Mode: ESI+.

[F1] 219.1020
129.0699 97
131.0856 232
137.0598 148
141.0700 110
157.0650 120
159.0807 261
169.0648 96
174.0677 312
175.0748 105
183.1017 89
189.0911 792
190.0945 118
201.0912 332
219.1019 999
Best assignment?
The ion is C13H15O3+. Observed at 2.0 min.
Fragment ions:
  129.0699 = C10H9+
  131.0856 = C10H11+
  137.0598 = C8H9O2+
  141.0700 = C11H9+
  157.0650 = C11H9O+
  159.0807 = C11H11O+
  169.0648 = C12H9O+
  174.0677 = C11H10O2+•
  175.0748 = C11H11O2+
  189.0911 = C12H13O2+
  201.0912 = C13H13O2+
  219.1019 = precursor

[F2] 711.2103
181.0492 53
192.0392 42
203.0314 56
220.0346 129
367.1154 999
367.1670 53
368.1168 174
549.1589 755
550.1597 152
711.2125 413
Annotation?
Ion C30H40NaO18+, likely [M+Na]+ of C30H40O18; structure open. Class: Tannins. Observed at 2.0 min.
Fragment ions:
  181.0492 = C9H9O4+
  203.0314 = C9H8NaO4+
  220.0346 = C9H9NaO5+•
  549.1589 = C24H30NaO13+
  711.2125 = precursor
Candidates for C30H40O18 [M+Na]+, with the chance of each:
  COc1cc(C(=O)OCC2OC(Oc3c(OC)cc(CO)cc3OC)C(O)C(O)C2O)cc(OC)c1OC1OC(CO)C(O)C(O)C1O (in silico), p=0.10
  COc1cc(OC2OC(COC(=O)c3cc(OC)c(OC4OC(CO)C(O)C(O)C4O)c(OC)c3)C(O)C(O)C2O)cc(OC)c1OC (in silico), p=0.06
  other, p=0.84

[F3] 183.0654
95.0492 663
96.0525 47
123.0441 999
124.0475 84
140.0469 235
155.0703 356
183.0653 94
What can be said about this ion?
Ion C9H11O4+, likely [M+H]+ of C9H10O4; structure open. Observed at 2.0 min.
Fragment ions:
  95.0492 = C6H7O+
  123.0441 = C7H7O2+
  140.0469 = C7H8O3+•
  155.0703 = C8H11O3+
  183.0653 = precursor
Candidates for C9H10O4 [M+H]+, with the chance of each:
  Syringaldehyde, COc1cc(C=O)cc(OC)c1O, p=0.29
  5-hydroxy-2,4-dimethoxybenzaldehyde, COc1cc(OC)c(C=O)cc1O, p=0.03
  4-hydroxy-2,5-dimethoxybenzaldehyde, COc1cc(C=O)c(OC)cc1O, p=0.03
  other, p=0.65

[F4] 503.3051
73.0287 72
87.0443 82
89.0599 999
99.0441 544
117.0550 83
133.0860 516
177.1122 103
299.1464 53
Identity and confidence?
Formula C22H46O12, ion [M+H]+. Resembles undecaethylene glycol (OCCOCCOCCOCCOCCOCCOCCOCCOCCOCCOCCO) but not peak for peak; possibly an isomer. Observed at 2.0 min.
Fragment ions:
  87.0443 = C4H7O2+
  89.0599 = C4H9O2+
  133.0860 = C6H13O3+
  177.1122 = C8H17O4+

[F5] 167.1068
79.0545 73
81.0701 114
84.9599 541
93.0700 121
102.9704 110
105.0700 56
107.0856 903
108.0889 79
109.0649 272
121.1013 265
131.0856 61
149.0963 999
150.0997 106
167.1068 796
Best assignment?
The ion is C10H15O2+. Observed at 2.1 min.
Fragment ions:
  79.0545 = C6H7+
  81.0701 = C6H9+
  93.0700 = C7H9+
  105.0700 = C8H9+
  107.0856 = C8H11+
  109.0649 = C7H9O+
  121.1013 = C9H13+
  131.0856 = C10H11+
  149.0963 = C10H13O+
  167.1068 = precursor

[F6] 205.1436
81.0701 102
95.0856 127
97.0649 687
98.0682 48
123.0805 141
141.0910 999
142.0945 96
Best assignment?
Ion C10H21O4+, likely [M+H]+ of C10H20O4; structure open. Observed at 2.1 min.
Fragment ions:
  81.0701 = C6H9+
  95.0856 = C7H11+
  97.0649 = C6H9O+
  123.0805 = C8H11O+
  141.0910 = C8H13O2+

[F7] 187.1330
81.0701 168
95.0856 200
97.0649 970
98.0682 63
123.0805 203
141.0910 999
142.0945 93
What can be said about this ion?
Ion C10H19O3+, likely [M+H]+ of C10H18O3; structure open. Observed at 2.1 min.
Fragment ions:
  81.0701 = C6H9+
  95.0856 = C7H11+
  97.0649 = C6H9O+
  123.0805 = C8H11O+
  141.0910 = C8H13O2+
Candidates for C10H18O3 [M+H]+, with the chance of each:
  ethyl 3-(oxan-3-yl)propanoate, CCOC(=O)CCC1CCCOC1, p=0.09
  ethyl 2-(2-methyloxan-4-yl)acetate, CCOC(=O)CC1CCOC(C)C1, p=0.04
  other, p=0.87

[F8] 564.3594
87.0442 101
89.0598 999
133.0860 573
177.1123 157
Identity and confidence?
[M+NH4]+ of dodecaethylene glycol (C24H50O13); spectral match. O(CCOCCOCCOCCO)CCOCCOCCOCCOCCOCCOCCOCCO Stereochemistry is not determined. Observed at 2.1 min.
Fragment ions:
  87.0442 = C4H7O2+
  89.0598 = C4H9O2+ (piece *CCOCCO)
  133.0860 = C6H13O3+ (piece *CCOCCOCCO)
  177.1123 = C8H17O4+ (piece *CCOCCOCCOCCO)

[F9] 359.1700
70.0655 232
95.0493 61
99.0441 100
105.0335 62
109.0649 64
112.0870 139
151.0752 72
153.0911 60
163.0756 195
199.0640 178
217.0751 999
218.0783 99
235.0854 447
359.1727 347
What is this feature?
No confident match or formula. Observed at 2.1 min.

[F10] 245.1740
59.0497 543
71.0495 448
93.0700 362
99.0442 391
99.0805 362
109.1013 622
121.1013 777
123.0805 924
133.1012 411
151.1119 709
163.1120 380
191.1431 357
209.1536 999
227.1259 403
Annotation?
Ion C13H25O4+, likely [M+H]+ of C13H24O4; structure open. Observed at 2.1 min.
Fragment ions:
  59.0497 = C3H7O+
  71.0495 = C4H7O+
  93.0700 = C7H9+
  99.0442 = C5H7O2+
  99.0805 = C6H11O+
  109.1013 = C8H13+
  121.1013 = C9H13+
  123.0805 = C8H11O+
  133.1012 = C10H13+
  151.1119 = C10H15O+
  163.1120 = C11H15O+
  191.1431 = C13H19O+
  209.1536 = C13H21O2+

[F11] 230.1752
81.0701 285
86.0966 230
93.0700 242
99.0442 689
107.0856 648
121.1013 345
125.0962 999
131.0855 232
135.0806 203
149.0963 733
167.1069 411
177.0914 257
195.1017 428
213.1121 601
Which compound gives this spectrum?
The ion is C12H24NO3+. Observed at 2.1 min.
Fragment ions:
  81.0701 = C6H9+
  86.0966 = C5H12N+
  93.0700 = C7H9+
  99.0442 = C5H7O2+
  107.0856 = C8H11+
  121.1013 = C9H13+
  125.0962 = C8H13O+
  131.0855 = C10H11+
  135.0806 = C9H11O+
  149.0963 = C10H13O+
  167.1069 = C10H15O2+

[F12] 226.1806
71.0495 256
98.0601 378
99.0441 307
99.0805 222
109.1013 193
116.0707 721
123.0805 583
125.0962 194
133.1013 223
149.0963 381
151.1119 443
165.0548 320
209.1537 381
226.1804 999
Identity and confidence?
The ion is C13H24NO2+. Observed at 2.1 min.
Fragment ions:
  71.0495 = C4H7O+
  99.0441 = C5H7O2+
  99.0805 = C6H11O+
  109.1013 = C8H13+
  123.0805 = C8H11O+
  125.0962 = C8H13O+
  133.1013 = C10H13+
  149.0963 = C10H13O+
  151.1119 = C10H15O+
  209.1537 = C13H21O2+
  226.1804 = precursor

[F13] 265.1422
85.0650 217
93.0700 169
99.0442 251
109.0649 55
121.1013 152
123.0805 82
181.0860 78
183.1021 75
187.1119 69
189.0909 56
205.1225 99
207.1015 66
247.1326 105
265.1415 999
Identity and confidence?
The ion is C15H21O4+. Observed at 2.1 min.
Fragment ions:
  85.0650 = C5H9O+
  93.0700 = C7H9+
  99.0442 = C5H7O2+
  109.0649 = C7H9O+
  121.1013 = C9H13+
  123.0805 = C8H11O+
  181.0860 = C10H13O3+
  183.1021 = C10H15O3+
  187.1119 = C13H15O+
  189.0909 = C12H13O2+
  205.1225 = C13H17O2+
  207.1015 = C12H15O3+
  247.1326 = C15H19O3+
  265.1415 = precursor

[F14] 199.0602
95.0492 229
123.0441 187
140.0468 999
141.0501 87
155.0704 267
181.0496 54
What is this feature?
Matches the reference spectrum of Syringic acid. Formula C9H10O5, ion [M+H]+, structure COc1cc(C(=O)O)cc(OC)c1O. Observed at 2.1 min.
Fragment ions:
  95.0492 = C6H7O+
  123.0441 = C7H7O2+
  140.0468 = C7H8O3+•
  155.0704 = C8H11O3+
  181.0496 = C9H9O4+

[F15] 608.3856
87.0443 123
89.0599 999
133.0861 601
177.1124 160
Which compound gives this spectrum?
[M+NH4]+ of C26H54O14. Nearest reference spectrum HO-PEG13-OH, OCCOCCOCCOCCOCCOCCOCCOCCOCCOCCOCCOCCOCCO; the fit is partial, so an isomer is as likely. Observed at 2.1 min.
Fragment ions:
  87.0443 = C4H7O2+
  89.0599 = C4H9O2+
  133.0861 = C6H13O3+
  177.1124 = C8H17O4+

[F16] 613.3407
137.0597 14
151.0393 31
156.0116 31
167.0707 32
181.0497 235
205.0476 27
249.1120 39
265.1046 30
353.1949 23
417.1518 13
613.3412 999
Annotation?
C26H54O14, seen as [M+Na]+; assigned to HO-PEG13-OH, OCCOCCOCCOCCOCCOCCOCCOCCOCCOCCOCCOCCOCCO. Another ion of the same compound would help confirm this. Observed at 2.1 min.
Fragment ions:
  137.0597 = C8H9O2+
  151.0393 = C8H7O3+
  167.0707 = C9H11O3+
  181.0497 = C9H9O4+
  249.1120 = C14H17O4+
  613.3412 = precursor

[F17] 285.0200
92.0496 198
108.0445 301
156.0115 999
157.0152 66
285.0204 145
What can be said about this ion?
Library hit: Sulfachloropyridazine; C10H9ClN4O2S; [M+H]+; Nc1ccc(S(=O)(=O)Nc2ccc(Cl)nn2)cc1. Ambiguous: Sulfaclozine (Nc1ccc(S(=O)(=O)Nc2cncc(Cl)n2)cc1) fits too. Observed at 2.1 min.
Fragment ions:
  92.0496 = C6H6N+
  108.0445 = C6H6NO+
  156.0115 = C6H6NO2S+
  285.0204 = precursor

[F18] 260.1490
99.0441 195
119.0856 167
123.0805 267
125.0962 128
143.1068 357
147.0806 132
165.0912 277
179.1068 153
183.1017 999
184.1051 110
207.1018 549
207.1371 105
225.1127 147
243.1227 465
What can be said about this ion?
Ion C12H22NO5+, likely [M+NH4]+ of C12H18O5; structure open. Observed at 2.1 min.
Fragment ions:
  99.0441 = C5H7O2+
  119.0856 = C9H11+
  123.0805 = C8H11O+
  125.0962 = C8H13O+
  143.1068 = C8H15O2+
  147.0806 = C10H11O+
  165.0912 = C10H13O2+
  179.1068 = C11H15O2+
  183.1017 = C10H15O3+
  207.1018 = C12H15O3+
  225.1127 = C12H17O4+
  243.1227 = C12H19O5+

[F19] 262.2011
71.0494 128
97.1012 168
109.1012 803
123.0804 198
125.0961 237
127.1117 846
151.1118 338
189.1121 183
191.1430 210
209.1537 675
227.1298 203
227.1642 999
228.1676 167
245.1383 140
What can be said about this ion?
Ion C13H28NO4+, likely [M+NH4]+ of C13H24O4; structure open. Observed at 2.2 min.
Fragment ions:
  71.0494 = C4H7O+
  97.1012 = C7H13+
  109.1012 = C8H13+
  123.0804 = C8H11O+
  125.0961 = C8H13O+
  127.1117 = C8H15O+
  151.1118 = C10H15O+
  189.1121 = C9H17O4+
  191.1430 = C13H19O+
  209.1537 = C13H21O2+
  227.1642 = C13H23O3+
Candidates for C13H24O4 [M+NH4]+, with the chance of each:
  CC(=O)CCC(O)C1(C)CCC(C(C)(C)O)O1, p=0.11
  other, p=0.89

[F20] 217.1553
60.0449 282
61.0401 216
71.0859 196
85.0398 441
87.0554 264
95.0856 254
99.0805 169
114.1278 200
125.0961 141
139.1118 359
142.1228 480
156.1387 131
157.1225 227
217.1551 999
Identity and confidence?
Ion C10H21N2O3+, likely [M+H]+ of C10H20N2O3; structure open. Observed at 2.2 min.
Fragment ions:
  60.0449 = C2H6NO+
  71.0859 = C5H11+
  85.0398 = C3H5N2O+
  87.0554 = C3H7N2O+
  95.0856 = C7H11+
  99.0805 = C6H11O+
  114.1278 = C7H16N+
  125.0961 = C8H13O+
  139.1118 = C9H15O+
  142.1228 = C8H16NO+
  156.1387 = C9H18NO+
  157.1225 = C9H17O2+
  217.1551 = precursor

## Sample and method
Organism: Homo sapiens
Instrument: Q Exactive
Study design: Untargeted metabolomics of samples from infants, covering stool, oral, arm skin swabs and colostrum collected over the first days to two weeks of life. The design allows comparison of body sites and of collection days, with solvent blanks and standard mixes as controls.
Material: oral cavity swab
Method: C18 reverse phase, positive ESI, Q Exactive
Time: day 1
Extract: ethanol-water (9:1)
